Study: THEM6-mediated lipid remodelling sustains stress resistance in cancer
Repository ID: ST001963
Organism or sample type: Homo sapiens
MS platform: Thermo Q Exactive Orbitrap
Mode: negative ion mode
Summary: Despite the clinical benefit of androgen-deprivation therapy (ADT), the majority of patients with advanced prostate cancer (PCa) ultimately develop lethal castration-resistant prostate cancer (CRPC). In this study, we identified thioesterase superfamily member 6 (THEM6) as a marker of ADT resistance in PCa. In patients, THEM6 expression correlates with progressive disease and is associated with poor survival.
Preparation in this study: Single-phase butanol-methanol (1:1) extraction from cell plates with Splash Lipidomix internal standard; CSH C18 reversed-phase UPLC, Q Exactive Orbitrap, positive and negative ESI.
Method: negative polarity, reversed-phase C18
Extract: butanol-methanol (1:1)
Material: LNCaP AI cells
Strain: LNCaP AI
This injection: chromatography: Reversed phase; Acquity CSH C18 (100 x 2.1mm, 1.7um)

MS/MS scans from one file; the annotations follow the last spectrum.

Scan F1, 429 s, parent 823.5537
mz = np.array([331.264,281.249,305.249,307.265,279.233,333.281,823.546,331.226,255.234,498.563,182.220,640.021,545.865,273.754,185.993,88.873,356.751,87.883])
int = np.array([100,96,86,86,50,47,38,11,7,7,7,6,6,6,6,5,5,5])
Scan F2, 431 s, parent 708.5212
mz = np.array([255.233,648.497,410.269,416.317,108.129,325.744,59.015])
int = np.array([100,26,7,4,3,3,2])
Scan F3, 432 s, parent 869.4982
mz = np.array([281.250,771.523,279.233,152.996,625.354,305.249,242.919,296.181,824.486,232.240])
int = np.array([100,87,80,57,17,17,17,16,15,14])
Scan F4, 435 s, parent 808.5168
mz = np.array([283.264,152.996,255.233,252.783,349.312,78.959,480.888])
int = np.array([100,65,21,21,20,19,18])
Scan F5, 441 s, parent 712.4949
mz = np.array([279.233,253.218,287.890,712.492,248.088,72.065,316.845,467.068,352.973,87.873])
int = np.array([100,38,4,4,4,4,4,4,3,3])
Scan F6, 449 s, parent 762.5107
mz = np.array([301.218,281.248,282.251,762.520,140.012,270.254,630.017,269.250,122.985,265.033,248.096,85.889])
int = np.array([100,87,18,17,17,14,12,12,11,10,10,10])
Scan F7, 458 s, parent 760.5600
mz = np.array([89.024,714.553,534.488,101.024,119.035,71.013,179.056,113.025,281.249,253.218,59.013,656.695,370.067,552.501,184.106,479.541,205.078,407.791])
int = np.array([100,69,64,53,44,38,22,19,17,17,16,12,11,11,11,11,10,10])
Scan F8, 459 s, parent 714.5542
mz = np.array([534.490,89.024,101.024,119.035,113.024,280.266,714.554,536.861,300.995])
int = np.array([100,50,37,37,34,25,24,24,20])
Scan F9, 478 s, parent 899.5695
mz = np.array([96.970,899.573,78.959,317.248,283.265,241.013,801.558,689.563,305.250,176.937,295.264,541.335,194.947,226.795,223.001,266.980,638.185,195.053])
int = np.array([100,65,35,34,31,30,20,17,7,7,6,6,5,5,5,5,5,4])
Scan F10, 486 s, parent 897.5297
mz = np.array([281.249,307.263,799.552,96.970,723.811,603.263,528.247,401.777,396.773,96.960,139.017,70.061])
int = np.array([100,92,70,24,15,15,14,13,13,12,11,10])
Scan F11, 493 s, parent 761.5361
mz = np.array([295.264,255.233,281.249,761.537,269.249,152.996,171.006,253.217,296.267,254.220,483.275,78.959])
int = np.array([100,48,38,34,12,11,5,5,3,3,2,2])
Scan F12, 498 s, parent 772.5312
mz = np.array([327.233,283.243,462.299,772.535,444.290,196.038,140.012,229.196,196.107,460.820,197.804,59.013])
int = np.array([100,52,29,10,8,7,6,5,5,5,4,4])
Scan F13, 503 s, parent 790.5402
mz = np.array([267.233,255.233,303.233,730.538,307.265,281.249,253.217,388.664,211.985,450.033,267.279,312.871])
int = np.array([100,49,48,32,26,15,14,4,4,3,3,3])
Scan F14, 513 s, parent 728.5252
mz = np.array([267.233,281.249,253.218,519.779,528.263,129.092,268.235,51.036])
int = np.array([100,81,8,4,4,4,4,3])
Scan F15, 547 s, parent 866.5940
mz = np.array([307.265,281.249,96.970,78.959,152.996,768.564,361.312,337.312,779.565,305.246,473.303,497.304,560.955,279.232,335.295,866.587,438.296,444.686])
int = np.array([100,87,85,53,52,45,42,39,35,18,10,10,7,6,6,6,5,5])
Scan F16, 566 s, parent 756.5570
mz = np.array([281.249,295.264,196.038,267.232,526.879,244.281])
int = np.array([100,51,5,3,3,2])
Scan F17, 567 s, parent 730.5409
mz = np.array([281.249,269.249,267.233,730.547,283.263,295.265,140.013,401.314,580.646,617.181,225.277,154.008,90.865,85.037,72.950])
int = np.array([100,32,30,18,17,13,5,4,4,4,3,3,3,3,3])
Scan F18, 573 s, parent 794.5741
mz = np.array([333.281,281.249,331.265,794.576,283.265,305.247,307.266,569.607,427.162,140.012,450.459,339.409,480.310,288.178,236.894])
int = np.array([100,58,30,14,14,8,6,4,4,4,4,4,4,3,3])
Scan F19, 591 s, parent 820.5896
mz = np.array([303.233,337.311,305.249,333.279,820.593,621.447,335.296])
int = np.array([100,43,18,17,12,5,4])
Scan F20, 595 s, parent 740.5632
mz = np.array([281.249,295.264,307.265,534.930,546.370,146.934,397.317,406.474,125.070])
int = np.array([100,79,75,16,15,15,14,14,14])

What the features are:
F1 (823.5537): Likely formula C46H81O10P ([M-H]-, ion C46H80O10P-). Class: Glycerophospholipids.
F2 (708.5212): Composition C37H75NO9P-; not identified further. Class: Glycerophospholipids.
F3 (869.4982): Lipid PI 34:2 (C43H79O13P, [M+Cl]-); chains and positions are not fixed. This ion alone may not settle the call.
F4 (808.5168): Fragments: 349.312 C23H41O2-, 283.264 C18H35O2-, 255.233 C16H31O2-, 152.996 C3H6O5P-, 78.959 O3P-. Lipid PS 38:5 (C44H76NO10P, [M-H]-); chains and positions are not fixed.
F5 (712.4949): Assigned ions: 279.233 C18H31O2-, 253.218 C16H29O2-. Likely formula C39H72NO8P ([M-H]-, ion C39H71NO8P-). Class: Glycerophospholipids.
F6 (762.5107): Peaks explained: 301.218 C20H29O2-, 281.248 C18H33O2-, 269.250 C17H33O2-, 140.012 C2H7NO4P-, 122.985 C2H4O4P-. Head-group and chain ions give phosphatidylethanolamine: PE 18:1_20:5, C43H74NO8P, [M-H]-. Chain lengths come from the fragments; sn-positions and double-bond positions are open.
F7 (760.5600): Composition C41H78NO11-; not identified further.
F8 (714.5542): Likely formula C40H77NO9 ([M-H]-, ion C40H76NO9-). Class: Sphingolipids.
F9 (899.5695): Main product ions: 689.563 C43H78O4P-, 317.248 C21H33O2-, 283.265 C18H35O2-, 241.013 C6H10O8P-, 96.970 H2O4P-, 78.959 O3P-. Head-group and chain ions give phosphatidylinositol: PI 18:0_21:4, C48H85O13P, [M-H]-. Chain lengths come from the fragments; sn-positions and double-bond positions are open.
F10 (897.5297): Composition C45H83ClO13P-; not identified further. Class: Glycerophospholipids. This ion alone may not settle the call.
F11 (761.5361): Head-group and chain ions give phosphatidylglycerol (or its isomer BMP): PG 16:0_19:1, C41H79O10P, [M-H]-.
F12 (772.5312): Composition C45H75NO7P-; not identified further. Class: Glycerophospholipids.
F13 (790.5402): Likely formula C45H78NO8P ([M-H]-, ion C45H77NO8P-). Class: Glycerophospholipids.
F14 (728.5252): Tentative composition C40H75NO8P-.
F15 (866.5940): PS 18:1_24:3, C48H86NO10P, [M-H]-; phosphatidylserine by its class-specific fragments. Double-bond positions are not determined.
F16 (756.5570): PE 18:1_19:1, C42H80NO8P, [M-H]-; phosphatidylethanolamine by its class-specific fragments.
F17 (730.5409): [M-H]- of PE 35:1, C40H78NO8P (rule-based lipid annotation). Only the total of carbons and double bonds is known.
F18 (794.5741): PE 18:1_22:3, C45H82NO8P, [M-H]-; phosphatidylethanolamine by its class-specific fragments.
F19 (820.5896): Main product ions: 337.311 C22H41O2-, 305.249 C20H33O2-, 303.233 C20H31O2-. Likely formula C47H84NO8P ([M-H]-, ion C47H83NO8P-). Class: Glycerophospholipids.
F20 (740.5632): Fragment formulas: 295.264 C19H35O2-, 281.249 C18H33O2-. Likely formula C42H80NO7P ([M-H]-, ion C42H79NO7P-). Class: Glycerophospholipids.
